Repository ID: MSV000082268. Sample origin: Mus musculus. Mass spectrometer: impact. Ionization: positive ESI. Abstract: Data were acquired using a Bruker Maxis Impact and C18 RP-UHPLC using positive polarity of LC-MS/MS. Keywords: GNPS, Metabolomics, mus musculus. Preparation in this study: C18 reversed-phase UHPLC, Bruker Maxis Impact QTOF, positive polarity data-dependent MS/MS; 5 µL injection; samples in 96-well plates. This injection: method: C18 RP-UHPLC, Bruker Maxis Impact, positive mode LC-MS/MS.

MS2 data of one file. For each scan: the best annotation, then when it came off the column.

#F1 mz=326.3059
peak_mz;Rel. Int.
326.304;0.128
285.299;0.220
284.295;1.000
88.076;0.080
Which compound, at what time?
The ion is C20H40NO2+. Retention time: 8.5 min.
Fragment ions: 326.304 C20H40NO2+ precursor; 284.295 C18H38NO+ loss of C2H2O; 88.076 C4H10NO+

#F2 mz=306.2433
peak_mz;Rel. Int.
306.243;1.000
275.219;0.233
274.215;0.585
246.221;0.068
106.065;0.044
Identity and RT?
The ion is C19H32NO2+. Retention time: 5.1 min.
Fragment ions: 306.243 C19H32NO2+ precursor; 274.215 C18H28NO+ loss of CH4O; 246.221 C17H28N+ loss of C2H4O2; 106.065 C7H8N+

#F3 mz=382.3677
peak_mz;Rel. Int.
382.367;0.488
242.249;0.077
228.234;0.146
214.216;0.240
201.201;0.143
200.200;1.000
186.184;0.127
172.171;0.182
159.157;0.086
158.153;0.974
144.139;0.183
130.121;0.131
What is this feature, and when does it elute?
The ion is C24H48NO2+. Retention time: 9.6 min.
Fragment ions: 382.367 C24H48NO2+ precursor; 214.216 C13H28NO+; 200.200 C12H26NO+; 186.184 C11H24NO+; 158.153 C9H20NO+; 144.139 C8H18NO+

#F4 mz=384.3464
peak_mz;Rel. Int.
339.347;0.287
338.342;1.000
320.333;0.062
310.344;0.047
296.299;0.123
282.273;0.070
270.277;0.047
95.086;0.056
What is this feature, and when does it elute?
The ion is C23H46NO3+. Class: Carboxylic acids and derivatives. Retention time: 7.2 min.
Fragment ions: 338.342 C22H44NO+ loss of CH2O2; 95.086 C7H11+

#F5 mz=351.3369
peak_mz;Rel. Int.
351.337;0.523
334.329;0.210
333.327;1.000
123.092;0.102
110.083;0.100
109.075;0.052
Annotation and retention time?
The ion is C22H43N2O+. Retention time: 7.1 min.
Fragment ions: 351.337 C22H43N2O+ precursor; 333.327 C22H41N2+ loss of H2O; 123.092 C7H11N2+; 109.075 C6H9N2+

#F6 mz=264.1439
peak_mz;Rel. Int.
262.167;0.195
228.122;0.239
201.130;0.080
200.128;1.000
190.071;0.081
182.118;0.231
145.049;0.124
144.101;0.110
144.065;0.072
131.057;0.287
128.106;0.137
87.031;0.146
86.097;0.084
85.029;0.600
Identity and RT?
Level 3: CAR 4:0;O2 | C11H21NO6 | [M+H]+. Retention time: 0.4 min.
Fragment ions: 228.122 C11H18NO4+ loss of 2 H2O; 200.128 C10H18NO3+ loss of CH2O2 + H2O; 190.071 C7H12NO5+ loss of C4H10O; 182.118 C10H16NO2+ loss of CH6O4; 145.049 C6H9O4+; 144.101 C7H14NO2+; 144.065 C6H10NO3+; 128.106 C7H14NO+; 85.029 C4H5O2+
